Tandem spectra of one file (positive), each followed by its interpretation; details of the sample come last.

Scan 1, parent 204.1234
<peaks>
[109.065,100] (C7H9O+)
[169.086,78] (C9H13O3+)
[123.081,23] (C8H11O+)
[81.070,12] (C6H9+)
[141.091,11] (C8H13O2+)
[111.044,9] (C6H7O2+)
[127.075,5] (C7H11O2+)
[187.097,4]
[99.081,2]
[79.054,2]
[151.076,2]
[101.060,1]
</peaks>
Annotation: Composition C9H18NO4+; not identified further. Likely class: Lactones. Confidence 1.00. RT = 187 s

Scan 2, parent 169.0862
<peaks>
[109.065,100] (C7H9O+)
[81.070,37] (C6H9+)
[123.080,37] (C8H11O+)
[111.044,14] (C6H7O2+)
[169.086,8] (C9H13O3+ precursor)
[79.054,7] (C6H7+)
[127.075,5] (C7H11O2+)
[141.091,3]
[99.080,2]
[151.075,2]
[95.086,1]
</peaks>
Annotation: Composition C9H13O3+; not identified further. Confidence 1.00. RT = 186 s

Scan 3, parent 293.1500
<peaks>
[293.151,100] (C15H21N2O4+ precursor)
[275.139,22] (C15H19N2O3+)
[275.103,8]
[261.125,6] (C14H17N2O3+)
[247.144,4] (C14H19N2O2+)
[231.115,3]
[276.124,3] (C15H18NO4+)
[136.076,3] (C8H10NO+)
[276.087,3]
[248.128,3] (C14H18NO3+)
[247.107,3] (C13H15N2O3+)
[257.128,3] (C15H17N2O2+)
[215.121,2]
[243.113,2] (C14H15N2O2+)
[124.076,2] (C7H10NO+)
[233.133,2]
[173.096,2] (C12H13O+)
[248.092,2] (C13H14NO4+)
[204.102,2] (C12H14NO2+)
[159.081,2] (C11H11O+)
[157.101,2] (C12H13+)
[249.160,2] (C14H21N2O2+)
[122.060,2] (C7H8NO+)
[201.088,2] (C8H13N2O4+)
[145.101,1] (C11H13+)
[233.092,1] (C12H13N2O3+)
[230.118,1] (C14H16NO2+)
[105.070,1] (C8H9+)
</peaks>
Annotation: Composition C15H21N2O4+; not identified further. Confidence 1.00. RT = 187 s

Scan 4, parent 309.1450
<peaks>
[309.145,100] (C15H21N2O5+ precursor)
[291.134,36] (C15H19N2O4+)
[291.098,18]
[265.155,17] (C14H21N2O3+)
[247.145,14] (C14H19N2O2+)
[263.139,11] (C14H19N2O3+)
[292.082,9]
[292.119,9] (C15H18NO5+)
[273.123,9] (C15H17N2O3+)
[230.118,7] (C14H16NO2+)
[123.079,7]
[277.119,6] (C14H17N2O4+)
[202.123,6] (C13H16NO+)
[246.113,5] (C14H16NO3+)
[273.087,4]
[248.129,4] (C14H18NO3+)
[124.076,4] (C7H10NO+)
[231.113,4] (C13H15N2O2+)
[263.100,4]
[264.124,4] (C14H18NO4+)
[259.108,4] (C14H15N2O3+)
[218.118,4] (C13H16NO2+)
[173.096,3] (C12H13O+)
[160.076,3] (C10H10NO+)
[203.107,3] (C13H15O2+)
[245.126,3]
[291.169,3]
[147.081,3] (C10H11O+)
</peaks>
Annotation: Composition C15H21N2O5+; not identified further. Confidence 1.00. RT = 185 s

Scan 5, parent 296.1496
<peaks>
[296.150,100] (C15H22NO5+ precursor)
[250.144,29] (C14H20NO3+)
[165.091,16] (C10H13O2+)
[149.096,15] (C10H13O+)
[278.103,15]
[208.133,11] (C12H18NO2+)
[192.102,10] (C11H14NO2+)
[191.107,9] (C12H15O2+)
[238.107,9] (C12H16NO4+)
[250.108,8] (C13H16NO4+)
[278.140,7] (C15H20NO4+)
[278.176,6]
[232.097,5] (C13H14NO3+)
[190.122,5] (C12H16NO+)
[132.081,5] (C9H10N+)
[160.075,4] (C10H10NO+)
[105.070,4] (C8H9+)
[232.133,4] (C14H18NO2+)
[178.086,4] (C10H12NO2+)
[278.067,4]
[223.133,4] (C13H19O3+)
[254.139,4] (C13H20NO4+)
[204.101,4] (C12H14NO2+)
[260.091,3]
[176.107,3] (C11H14NO+)
[133.065,3] (C9H9O+)
[222.112,3] (C12H16NO3+)
[206.117,3] (C12H16NO2+)
</peaks>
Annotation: C15H22NO5+; most likely C15H21NO5 as [M+H]+. No structure assigned. Confidence 0.88. RT = 189 s

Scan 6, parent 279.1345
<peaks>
[279.135,100] (C14H19N2O4+ precursor)
[261.124,36] (C14H17N2O3+)
[247.108,7] (C13H15N2O3+)
[233.132,6]
[229.098,5] (C13H13N2O2+)
[243.113,4] (C14H15N2O2+)
[262.107,4] (C14H16NO4+)
[261.088,4]
[234.112,4] (C13H16NO3+)
[261.160,4]
[219.114,3] (C12H15N2O2+)
[235.145,3] (C13H19N2O2+)
[145.101,3] (C11H13+)
[173.096,3] (C12H13O+)
[111.044,3] (C6H7O2+)
[217.135,3]
[216.102,2] (C13H14NO2+)
[119.086,2] (C9H11+)
[159.081,2] (C11H11O+)
[219.062,2]
[124.076,2] (C7H10NO+)
[176.108,2] (C11H14NO+)
[174.079,2]
[187.111,2] (C13H15O+)
[109.065,2] (C7H9O+)
[191.069,2]
[175.088,2]
[161.096,2] (C11H13O+)
</peaks>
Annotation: Composition C14H19N2O4+; not identified further. Confidence 0.91. RT = 183 s

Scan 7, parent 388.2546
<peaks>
[89.060,100] (C4H9O2+)
[133.086,66] (C6H13O3+)
[87.044,39] (C4H7O2+)
[371.229,19] (C16H35O9+)
[177.112,18] (C8H17O4+)
[131.070,11] (C6H11O3+)
[353.124,9]
[335.113,8]
[103.039,7] (C4H7O3+)
[219.123,6]
[307.118,6]
[371.190,6]
[289.107,5]
[175.097,4] (C8H15O4+)
[371.133,4]
[307.176,4]
[353.086,4]
[325.128,4]
[317.102,4]
[283.175,4]
[261.112,3]
[307.081,3]
[99.044,3]
[101.060,3]
[133.050,3]
[327.203,3]
[243.102,3]
[113.060,3]
</peaks>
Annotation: [M+NH4]+ of C16H34O9: Octaethylene glycol, OCCOCCOCCOCCOCCOCCOCCOCCO, or an isomer much like it. Likely class: Organooxygen compounds. Confidence 0.90. RT = 188 s.
Structure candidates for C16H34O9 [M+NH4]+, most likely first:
Octaethylene glycol, OCCOCCOCCOCCOCCOCCOCCOCCO (0.35)
none of these (0.65)

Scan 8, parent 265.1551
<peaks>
[265.155,100] (C14H21N2O3+ precursor)
[247.144,59] (C14H19N2O2+)
[219.150,13] (C13H19N2O+)
[247.110,6]
[120.081,5] (C8H10N+)
[229.135,3]
[138.103,2]
[124.076,2]
[220.097,2]
[159.081,2]
[219.114,2]
[248.091,2]
[233.129,2]
[162.091,2]
[173.096,2]
[177.103,2]
[176.107,2]
[206.118,1]
[203.120,1]
[248.127,1]
[145.101,1]
[131.086,1]
[133.101,1]
[233.094,1]
[174.091,1]
[201.089,1]
[119.086,1]
[204.102,1]
</peaks>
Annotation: Composition C14H21N2O3+; not identified further. Confidence 1.00. RT = 187 s

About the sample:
Source given for the study: environmental samples
Acquired on: Q Exactive
Sample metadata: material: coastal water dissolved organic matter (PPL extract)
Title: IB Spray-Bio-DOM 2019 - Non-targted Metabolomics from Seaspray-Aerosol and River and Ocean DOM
